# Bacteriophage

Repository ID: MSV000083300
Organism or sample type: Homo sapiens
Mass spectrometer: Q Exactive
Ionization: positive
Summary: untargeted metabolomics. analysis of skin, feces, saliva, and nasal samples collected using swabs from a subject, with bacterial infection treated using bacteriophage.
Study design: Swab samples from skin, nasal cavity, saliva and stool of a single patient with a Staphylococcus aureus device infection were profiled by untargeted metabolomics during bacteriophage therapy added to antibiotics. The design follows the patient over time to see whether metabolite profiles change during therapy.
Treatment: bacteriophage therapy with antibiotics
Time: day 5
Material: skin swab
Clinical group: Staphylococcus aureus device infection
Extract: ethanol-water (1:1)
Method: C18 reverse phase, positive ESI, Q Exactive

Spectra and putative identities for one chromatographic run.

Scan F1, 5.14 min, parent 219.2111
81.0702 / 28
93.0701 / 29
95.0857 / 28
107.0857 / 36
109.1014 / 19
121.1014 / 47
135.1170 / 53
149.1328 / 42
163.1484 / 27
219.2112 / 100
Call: Ion formula C16H27+; adduct and structure open.
Annotated peaks: 219.2112: C16H27+ (precursor); 163.1484: C12H19+ loss of C4H8; 149.1328: C11H17+ loss of C5H10; 135.1170: C10H15+ loss of C6H12; 121.1014: C9H13+ loss of C7H14; 109.1014: C8H13+; 107.0857: C8H11+; 95.0857: C7H11+; 93.0701: C7H9+; 81.0702: C6H9+

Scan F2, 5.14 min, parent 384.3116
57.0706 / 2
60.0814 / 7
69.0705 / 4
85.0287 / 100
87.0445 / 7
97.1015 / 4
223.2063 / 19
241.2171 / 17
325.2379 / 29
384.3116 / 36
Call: CAR 15:1, C22H41NO4, [M+H]+; acylcarnitine by its class-specific fragments.
Annotated peaks: 384.3116: C22H42NO4+ (precursor); 325.2379: C19H33O4+ loss of C3H9N; 241.2171: C15H29O2+; 223.2063: C15H27O+; 87.0445: C4H7O2+; 85.0287: C4H5O2+; 69.0705: C5H9+; 60.0814: C3H10N+

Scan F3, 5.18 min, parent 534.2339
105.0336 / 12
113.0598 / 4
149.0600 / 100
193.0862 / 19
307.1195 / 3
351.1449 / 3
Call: Ion C27H36NO10+, likely [M+NH4]+ of C27H32O10; structure open.
Ranked candidates for C27H32O10 [M+NH4]+: 0.20 O=C(CCCC(=O)OCCOCCOC(=O)c1ccccc1)OCCOCCOC(=O)c1ccccc1 (in silico); 0.80 none of these
Annotated peaks: 193.0862: C11H13O3+; 149.0600: C9H9O2+; 105.0336: C7H5O+

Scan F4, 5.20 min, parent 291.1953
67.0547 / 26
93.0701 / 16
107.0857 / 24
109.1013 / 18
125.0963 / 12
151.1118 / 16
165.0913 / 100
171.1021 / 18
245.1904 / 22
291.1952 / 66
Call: Ion formula C18H27O3+; adduct and structure open.
Annotated peaks: 291.1952: C18H27O3+ (precursor); 245.1904: C17H25O+ loss of CH2O2; 171.1021: C9H15O3+; 165.0913: C10H13O2+; 151.1118: C10H15O+; 125.0963: C8H13O+; 109.1013: C8H13+; 107.0857: C8H11+; 93.0701: C7H9+; 67.0547: C5H7+

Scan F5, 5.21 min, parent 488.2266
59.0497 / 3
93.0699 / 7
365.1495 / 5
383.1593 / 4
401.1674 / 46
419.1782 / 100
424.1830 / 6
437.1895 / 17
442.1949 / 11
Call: No confident match or formula.

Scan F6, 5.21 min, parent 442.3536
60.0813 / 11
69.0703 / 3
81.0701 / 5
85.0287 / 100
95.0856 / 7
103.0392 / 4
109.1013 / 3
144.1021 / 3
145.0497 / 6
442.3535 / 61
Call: [M+H]+ of CAR 18:1;O, C25H47NO5 (rule-based lipid annotation). The places of the oxygens and of any double bond are not determined.
Annotated peaks: 442.3535: C25H48NO5+ (precursor); 145.0497: C6H9O4+; 95.0856: C7H11+; 85.0287: C4H5O2+; 81.0701: C6H9+; 60.0813: C3H10N+

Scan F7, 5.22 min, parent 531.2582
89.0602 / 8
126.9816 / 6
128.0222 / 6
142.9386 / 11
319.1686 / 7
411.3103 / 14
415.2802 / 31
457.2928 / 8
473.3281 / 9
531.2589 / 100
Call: Unassigned.

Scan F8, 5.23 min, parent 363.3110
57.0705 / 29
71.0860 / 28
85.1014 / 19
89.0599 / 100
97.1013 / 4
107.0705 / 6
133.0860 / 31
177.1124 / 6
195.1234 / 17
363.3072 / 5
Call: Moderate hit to 3,6,9,12-Tetraoxatetracosan-1-ol, CCCCCCCCCCCCOCCOCCOCCOCCO; C20H42O5 as [M+H]+. The formula is firmer than the structure. Branching and double-bond position are not determined by this spectrum.
Annotated peaks: 363.3072: C20H43O5+ (precursor); 195.1234: C8H19O5+; 107.0705: C4H11O3+; 97.1013: C7H13+; 85.1014: C6H13+; 71.0860: C5H11+; 57.0705: C4H9+

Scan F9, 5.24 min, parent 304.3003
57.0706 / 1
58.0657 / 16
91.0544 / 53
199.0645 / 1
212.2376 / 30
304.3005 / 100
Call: Ion formula C21H38N+; adduct and structure open.
Annotated peaks: 304.3005: C21H38N+ (precursor); 212.2376: C14H30N+ loss of C7H8; 91.0544: C7H7+; 58.0657: C3H8N+

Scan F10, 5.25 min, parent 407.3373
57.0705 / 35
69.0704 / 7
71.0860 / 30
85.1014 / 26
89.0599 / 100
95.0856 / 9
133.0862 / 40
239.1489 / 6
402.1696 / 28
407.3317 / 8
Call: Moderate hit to Laureth-5, CCCCCCCCCCCCOCCOCCOCCOCCOCCO; C22H46O6 as [M+H]+. The formula is firmer than the structure. Chain, branch and double-bond positions are not determined.
Annotated peaks: 239.1489: C10H23O6+; 85.1014: C6H13+; 71.0860: C5H11+; 69.0704: C5H9+; 57.0705: C4H9+

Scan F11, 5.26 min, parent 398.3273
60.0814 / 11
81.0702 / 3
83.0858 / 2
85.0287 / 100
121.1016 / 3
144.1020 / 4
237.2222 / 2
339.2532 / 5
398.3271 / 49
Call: Ion formula C23H44NO4+; adduct and structure open.
Annotated peaks: 398.3271: C23H44NO4+ (precursor); 339.2532: C20H35O4+ loss of C3H9N; 85.0287: C4H5O2+; 60.0814: C3H10N+

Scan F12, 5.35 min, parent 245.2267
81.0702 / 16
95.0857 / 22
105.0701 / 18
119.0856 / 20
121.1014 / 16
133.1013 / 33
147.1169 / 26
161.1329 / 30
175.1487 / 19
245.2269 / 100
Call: Ion formula C18H29+; adduct and structure open.
Annotated peaks: 245.2269: C18H29+ (precursor); 175.1487: C13H19+ loss of C5H10; 161.1329: C12H17+ loss of C6H12; 147.1169: C11H15+ loss of C7H14; 133.1013: C10H13+; 121.1014: C9H13+; 119.0856: C9H11+; 105.0701: C8H9+; 95.0857: C7H11+; 81.0702: C6H9+

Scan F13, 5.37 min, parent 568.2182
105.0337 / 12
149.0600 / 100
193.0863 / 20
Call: Ion C30H34NO10+, likely [M+NH4]+ of C30H30O10; structure open.
Ranked candidates for C30H30O10 [M+NH4]+: 0.19 O=C(OCCOCCOC(=O)c1ccccc1C(=O)OCCOCCOC(=O)c1ccccc1)c1ccccc1 (in silico); 0.81 none of these
Annotated peaks: 193.0863: C11H13O3+; 149.0600: C9H9O2+; 105.0337: C7H5O+

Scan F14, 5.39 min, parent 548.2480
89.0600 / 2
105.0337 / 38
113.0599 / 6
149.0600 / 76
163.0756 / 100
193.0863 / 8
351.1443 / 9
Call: Ion C28H38NO10+, likely [M+NH4]+ of C28H34O10; structure open. Class: Benzene and substituted derivatives.
Annotated peaks: 351.1443: C18H23O7+; 193.0863: C11H13O3+; 163.0756: C10H11O2+; 149.0600: C9H9O2+; 113.0599: C6H9O2+; 105.0337: C7H5O+

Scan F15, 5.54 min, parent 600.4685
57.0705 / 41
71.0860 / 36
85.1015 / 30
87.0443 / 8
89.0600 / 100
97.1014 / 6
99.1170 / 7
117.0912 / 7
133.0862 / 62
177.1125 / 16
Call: C30H62O10, seen as [M+NH4]+. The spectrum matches Polidocanol, C(COCCOCCOCCOCCOCCO)OCCOCCOCCOCCCCCCCCCCCC (MSI level 2). Chain, branch and double-bond positions are not determined.
Annotated peaks: 177.1125: C8H17O4+; 133.0862: C6H13O3+; 117.0912: C6H13O2+; 99.1170: C7H15+; 97.1014: C7H13+; 89.0600: C4H9O2+; 87.0443: C4H7O2+; 85.1015: C6H13+; 71.0860: C5H11+; 57.0705: C4H9+

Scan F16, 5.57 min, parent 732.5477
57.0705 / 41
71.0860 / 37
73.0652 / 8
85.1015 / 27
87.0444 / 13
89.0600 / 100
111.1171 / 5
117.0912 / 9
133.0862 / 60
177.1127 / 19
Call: Ion C36H78NO13+, likely [M+NH4]+ of C36H74O13; structure open.
Ranked candidates for C36H74O13 [M+NH4]+: 0.46 CCCCCCCCCCCCOCCOCCOCCOCCOCCOCCOCCOCCOCCOCCOCCOCCO; 0.54 none of these
Annotated peaks: 177.1127: C8H17O4+; 133.0862: C6H13O3+; 117.0912: C6H13O2+; 111.1171: C8H15+; 89.0600: C4H9O2+; 87.0444: C4H7O2+; 85.1015: C6H13+; 73.0652: C4H9O+; 71.0860: C5H11+; 57.0705: C4H9+

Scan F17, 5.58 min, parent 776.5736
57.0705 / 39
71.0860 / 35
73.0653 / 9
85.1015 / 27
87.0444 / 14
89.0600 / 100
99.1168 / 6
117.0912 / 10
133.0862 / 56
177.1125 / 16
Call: Ion C38H82NO14+, likely [M+NH4]+ of C38H78O14; structure open. Class: Organooxygen compounds.
Ranked candidates for C38H78O14 [M+NH4]+: 0.47 CCCCCCCCCCCCOCCOCCOCCOCCOCCOCCOCCOCCOCCOCCOCCOCCOCCO; 0.53 none of these
Annotated peaks: 177.1125: C8H17O4+; 133.0862: C6H13O3+; 117.0912: C6H13O2+; 99.1168: C7H15+; 89.0600: C4H9O2+; 87.0444: C4H7O2+; 85.1015: C6H13+; 73.0653: C4H9O+; 71.0860: C5H11+; 57.0705: C4H9+

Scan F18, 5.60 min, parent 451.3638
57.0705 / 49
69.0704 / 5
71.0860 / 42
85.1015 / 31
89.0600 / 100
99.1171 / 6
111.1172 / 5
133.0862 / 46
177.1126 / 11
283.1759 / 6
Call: Ion formula C24H51O7+; adduct and structure open.
Annotated peaks: 283.1759: C12H27O7+; 111.1172: C8H15+; 99.1171: C7H15+; 85.1015: C6H13+; 71.0860: C5H11+; 69.0704: C5H9+; 57.0705: C4H9+

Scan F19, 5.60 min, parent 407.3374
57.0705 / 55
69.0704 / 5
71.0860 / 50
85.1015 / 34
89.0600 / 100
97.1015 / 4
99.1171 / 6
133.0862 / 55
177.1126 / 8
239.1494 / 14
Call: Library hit: Laureth-5; C22H46O6; [M+H]+; CCCCCCCCCCCCOCCOCCOCCOCCOCCO. The spectrum does not place double bonds or branches.
Annotated peaks: 239.1494: C10H23O6+; 99.1171: C7H15+; 97.1015: C7H13+; 85.1015: C6H13+; 71.0860: C5H11+; 69.0704: C5H9+; 57.0705: C4H9+

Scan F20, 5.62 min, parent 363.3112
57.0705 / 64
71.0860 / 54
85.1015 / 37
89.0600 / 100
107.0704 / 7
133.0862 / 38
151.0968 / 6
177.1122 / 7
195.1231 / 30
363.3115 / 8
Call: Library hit: 3,6,9,12-Tetraoxatetracosan-1-ol; C20H42O5; [M+H]+; CCCCCCCCCCCCOCCOCCOCCOCCO. Chain isomers are possible.
Annotated peaks: 363.3115: C20H43O5+ (precursor); 195.1231: C8H19O5+; 151.0968: C6H15O4+; 107.0704: C4H11O3+; 85.1015: C6H13+; 71.0860: C5H11+; 57.0705: C4H9+
